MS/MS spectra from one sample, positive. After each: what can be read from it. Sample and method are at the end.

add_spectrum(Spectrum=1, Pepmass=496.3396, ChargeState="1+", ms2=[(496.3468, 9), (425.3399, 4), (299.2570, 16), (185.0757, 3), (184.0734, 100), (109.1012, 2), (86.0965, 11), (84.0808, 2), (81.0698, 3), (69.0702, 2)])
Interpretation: The ion is C24H51NO7P+. Estimated probability 0.99. It comes off at 372 s.
Peak formulas, by exact mass: 86.0965: C5H12N+; 184.0734: C5H15NO4P+; 299.2570: C18H35O3+

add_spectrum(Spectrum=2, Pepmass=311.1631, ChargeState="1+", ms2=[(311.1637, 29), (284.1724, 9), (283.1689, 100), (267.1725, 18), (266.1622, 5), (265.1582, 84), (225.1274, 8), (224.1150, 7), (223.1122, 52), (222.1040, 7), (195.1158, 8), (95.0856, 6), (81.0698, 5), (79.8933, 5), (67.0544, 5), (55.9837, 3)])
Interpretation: The ion is C20H23O3+. Estimated probability 0.97. It comes off at 374 s.
Peak formulas, by exact mass: 67.0544: C5H7+; 81.0698: C6H9+; 95.0856: C7H11+; 223.1122: C16H15O+; 225.1274: C16H17O+; 265.1582: C19H21O+; 283.1689: C19H23O2+; 311.1637: C20H23O3+ (precursor)

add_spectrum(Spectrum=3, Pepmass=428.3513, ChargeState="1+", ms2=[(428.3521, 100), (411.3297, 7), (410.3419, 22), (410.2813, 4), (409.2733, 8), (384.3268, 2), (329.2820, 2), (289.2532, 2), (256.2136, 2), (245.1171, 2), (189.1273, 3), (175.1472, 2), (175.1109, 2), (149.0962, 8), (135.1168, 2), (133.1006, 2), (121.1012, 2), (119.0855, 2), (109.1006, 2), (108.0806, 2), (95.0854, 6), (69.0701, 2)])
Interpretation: The ion is C28H46NO2+. Estimated probability 0.93. It comes off at 376 s.
Peak formulas, by exact mass: 69.0701: C5H9+; 95.0854: C7H11+; 108.0806: C7H10N+; 109.1006: C8H13+; 119.0855: C9H11+; 121.1012: C9H13+; 133.1006: C10H13+; 135.1168: C10H15+; 149.0962: C10H13O+; 175.1109: C12H15O+; 175.1472: C13H19+; 189.1273: C13H17O+; 289.2532: C20H33O+; 384.3268: C26H42NO+; 410.3419: C28H44NO+; 428.3521: C28H46NO2+ (precursor)

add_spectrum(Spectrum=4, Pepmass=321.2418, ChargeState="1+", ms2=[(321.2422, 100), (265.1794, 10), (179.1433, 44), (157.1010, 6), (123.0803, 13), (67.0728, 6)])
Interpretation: The ion is C20H33O3+. Estimated probability 0.97. It comes off at 379 s.
Chance of each structure for C20H32O3 [M+H]+: heptyl (2,3,4-triethylphenyl) carbonate, CCCCCCCOC(=O)Oc1ccc(CC)c(CC)c1CC: 0.07; not listed: 0.93
Peak formulas, by exact mass: 123.0803: C8H11O+; 157.1010: C12H13+; 179.1433: C12H19O+; 265.1794: C16H25O3+; 321.2422: C20H33O3+ (precursor)

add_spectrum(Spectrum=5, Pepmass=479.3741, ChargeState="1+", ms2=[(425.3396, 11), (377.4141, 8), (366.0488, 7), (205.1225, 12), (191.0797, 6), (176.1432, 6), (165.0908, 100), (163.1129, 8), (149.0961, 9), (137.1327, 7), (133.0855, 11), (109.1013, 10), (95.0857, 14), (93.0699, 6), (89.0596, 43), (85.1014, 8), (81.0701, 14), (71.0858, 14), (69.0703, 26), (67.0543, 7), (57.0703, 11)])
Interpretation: Likely formula C29H50O5 ([M+H]+, ion C29H51O5+). Estimated probability 0.92. It comes off at 385 s.
Chance of each structure for C29H50O5 [M+H]+: Cc1c(C)c2c(c(C)c1O)CCC(C)(CCCC(C)CCCC(C)(O)CCC(O)C(C)(C)O)O2: 0.28; Cc1c(C)c2c(c(C)c1O)CCC(C)(CCCC(CO)CCCC(CO)CCCC(C)CO)O2: 0.11; CCC(O)C(O)CCC(C)(O)CCCC(C)CCCC1(C)CCc2c(C)c(O)c(C)c(C)c2O1: 0.08; not listed: 0.53
Peak formulas, by exact mass: 57.0703: C4H9+; 67.0543: C5H7+; 69.0703: C5H9+; 71.0858: C5H11+; 81.0701: C6H9+; 85.1014: C6H13+; 93.0699: C7H9+; 95.0857: C7H11+; 109.1013: C8H13+; 137.1327: C10H17+; 149.0961: C10H13O+; 165.0908: C10H13O2+; 205.1225: C13H17O2+; 425.3396: C29H45O2+

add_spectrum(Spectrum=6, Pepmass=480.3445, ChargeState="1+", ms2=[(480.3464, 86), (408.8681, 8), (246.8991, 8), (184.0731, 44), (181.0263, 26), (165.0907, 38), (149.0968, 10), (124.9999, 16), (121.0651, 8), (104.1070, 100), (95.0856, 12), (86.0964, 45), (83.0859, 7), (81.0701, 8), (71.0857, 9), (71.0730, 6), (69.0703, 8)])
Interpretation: Likely formula C24H50NO6P ([M+H]+, ion C24H51NO6P+). Estimated probability 0.95. It comes off at 391 s.
Peak formulas, by exact mass: 69.0703: C5H9+; 71.0857: C5H11+; 81.0701: C6H9+; 83.0859: C6H11+; 86.0964: C5H12N+; 95.0856: C7H11+; 104.1070: C5H14NO+; 121.0651: C8H9O+; 124.9999: C2H6O4P+; 149.0968: C10H13O+; 165.0907: C10H13O2+; 181.0263: C5H10O5P+; 184.0731: C5H15NO4P+; 480.3464: C24H51NO6P+ (precursor)

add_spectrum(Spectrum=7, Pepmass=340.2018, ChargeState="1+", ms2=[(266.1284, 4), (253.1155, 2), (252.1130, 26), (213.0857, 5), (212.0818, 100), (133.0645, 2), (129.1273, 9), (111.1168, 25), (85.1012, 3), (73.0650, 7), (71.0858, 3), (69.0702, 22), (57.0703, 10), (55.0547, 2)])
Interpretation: Likely formula C20H25N3O2 ([M+H]+, ion C20H26N3O2+). Estimated probability 0.81. It comes off at 396 s.
Peak formulas, by exact mass: 57.0703: C4H9+; 69.0702: C5H9+; 73.0650: C4H9O+; 111.1168: C8H15+; 129.1273: C8H17O+; 212.0818: C12H10N3O+; 252.1130: C15H14N3O+

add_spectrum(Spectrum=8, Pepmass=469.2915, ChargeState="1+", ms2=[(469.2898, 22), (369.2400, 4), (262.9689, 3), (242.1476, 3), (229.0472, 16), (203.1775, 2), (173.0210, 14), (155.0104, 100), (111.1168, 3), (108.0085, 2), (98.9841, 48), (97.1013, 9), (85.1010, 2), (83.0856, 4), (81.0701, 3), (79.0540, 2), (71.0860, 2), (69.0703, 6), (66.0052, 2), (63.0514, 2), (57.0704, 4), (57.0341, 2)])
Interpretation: Lipid LPG O-16:1 (C22H45O8P, [M+H]+); chains and positions are not fixed. Estimated probability 0.92. It comes off at 400 s.
Peak formulas, by exact mass: 57.0704: C4H9+; 69.0703: C5H9+; 97.1013: C7H13+; 98.9841: H4O4P+; 155.0104: C3H8O5P+; 173.0210: C3H10O6P+; 229.0472: C6H14O7P+; 469.2898: C22H46O8P+ (precursor)

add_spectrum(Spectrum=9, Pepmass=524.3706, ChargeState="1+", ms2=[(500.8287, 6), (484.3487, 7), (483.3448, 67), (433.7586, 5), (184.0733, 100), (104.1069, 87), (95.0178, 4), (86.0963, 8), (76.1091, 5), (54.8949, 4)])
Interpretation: The ion is C26H55NO7P+. Class: Glycerophospholipids. Estimated probability 1.00. It comes off at 421 s.
Peak formulas, by exact mass: 86.0963: C5H12N+; 104.1069: C5H14NO+; 184.0733: C5H15NO4P+; 483.3448: C24H52O7P+

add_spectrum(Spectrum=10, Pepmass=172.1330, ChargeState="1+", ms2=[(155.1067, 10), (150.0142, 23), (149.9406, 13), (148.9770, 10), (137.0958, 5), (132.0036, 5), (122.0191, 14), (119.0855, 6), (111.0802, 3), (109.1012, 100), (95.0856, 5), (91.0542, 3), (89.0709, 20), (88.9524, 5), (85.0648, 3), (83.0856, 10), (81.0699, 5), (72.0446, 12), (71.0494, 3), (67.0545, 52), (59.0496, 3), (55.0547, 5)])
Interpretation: Likely formula C9H14O2 ([M+NH4]+, ion C9H18NO2+). Estimated probability 0.93. It comes off at 422 s.
Peak formulas, by exact mass: 55.0547: C4H7+; 67.0545: C5H7+; 81.0699: C6H9+; 83.0856: C6H11+; 95.0856: C7H11+; 109.1012: C8H13+; 119.0855: C9H11+; 137.0958: C9H13O+; 155.1067: C9H15O2+

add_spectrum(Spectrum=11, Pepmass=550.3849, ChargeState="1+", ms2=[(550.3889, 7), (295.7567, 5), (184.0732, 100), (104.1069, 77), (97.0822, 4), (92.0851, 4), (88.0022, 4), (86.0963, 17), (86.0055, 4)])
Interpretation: lysophosphatidylcholine; LPC 20:1; C28H56NO7P; [M+H]+. Double-bond position and branching are not determined. It comes off at 426 s.
Peak formulas, by exact mass: 86.0963: C5H12N+; 88.0022: C2H2NO3+; 104.1069: C5H14NO+; 184.0732: C5H15NO4P+; 550.3889: C28H57NO7P+ (precursor)

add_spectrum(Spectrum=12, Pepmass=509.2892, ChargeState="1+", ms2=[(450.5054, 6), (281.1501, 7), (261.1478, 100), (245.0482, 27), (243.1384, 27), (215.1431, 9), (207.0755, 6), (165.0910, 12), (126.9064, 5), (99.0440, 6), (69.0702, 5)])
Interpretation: No confident match or formula. It comes off at 447 s.

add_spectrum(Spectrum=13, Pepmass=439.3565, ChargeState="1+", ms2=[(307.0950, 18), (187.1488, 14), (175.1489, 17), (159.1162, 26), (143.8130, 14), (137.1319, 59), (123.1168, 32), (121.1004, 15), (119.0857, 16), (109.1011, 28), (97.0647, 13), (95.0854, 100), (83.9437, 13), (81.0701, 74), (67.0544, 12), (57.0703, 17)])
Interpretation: The ion is C30H47O2+. Estimated probability 1.00. It comes off at 451 s.
Peak formulas, by exact mass: 57.0703: C4H9+; 67.0544: C5H7+; 81.0701: C6H9+; 95.0854: C7H11+; 97.0647: C6H9O+; 109.1011: C8H13+; 119.0857: C9H11+; 121.1004: C9H13+; 123.1168: C9H15+; 137.1319: C10H17+; 159.1162: C12H15+; 175.1489: C13H19+; 187.1488: C14H19+

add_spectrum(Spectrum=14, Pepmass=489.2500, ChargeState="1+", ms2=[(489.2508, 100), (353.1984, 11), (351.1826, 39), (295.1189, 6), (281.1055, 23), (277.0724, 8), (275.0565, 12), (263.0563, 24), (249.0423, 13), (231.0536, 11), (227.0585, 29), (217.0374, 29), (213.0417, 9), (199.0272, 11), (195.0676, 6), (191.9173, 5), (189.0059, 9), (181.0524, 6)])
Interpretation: Unknown. It comes off at 469 s.

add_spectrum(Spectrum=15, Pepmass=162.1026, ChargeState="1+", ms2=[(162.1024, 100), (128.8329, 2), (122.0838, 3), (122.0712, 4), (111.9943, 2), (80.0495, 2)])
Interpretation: Likely formula C9H11N3 ([M+H]+, ion C9H12N3+). Estimated probability 0.92. It comes off at 570 s.
Peak formulas, by exact mass: 80.0495: C5H6N+; 122.0712: C6H8N3+; 122.0838: C7H10N2+•; 162.1024: C9H12N3+ (precursor)

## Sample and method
Organism: Rattus norvegicus
MS platform: maXis
Method: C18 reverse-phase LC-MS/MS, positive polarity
Material: feces
Study: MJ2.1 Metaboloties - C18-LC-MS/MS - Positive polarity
Keywords: MJ2.1 metabolites
MassIVE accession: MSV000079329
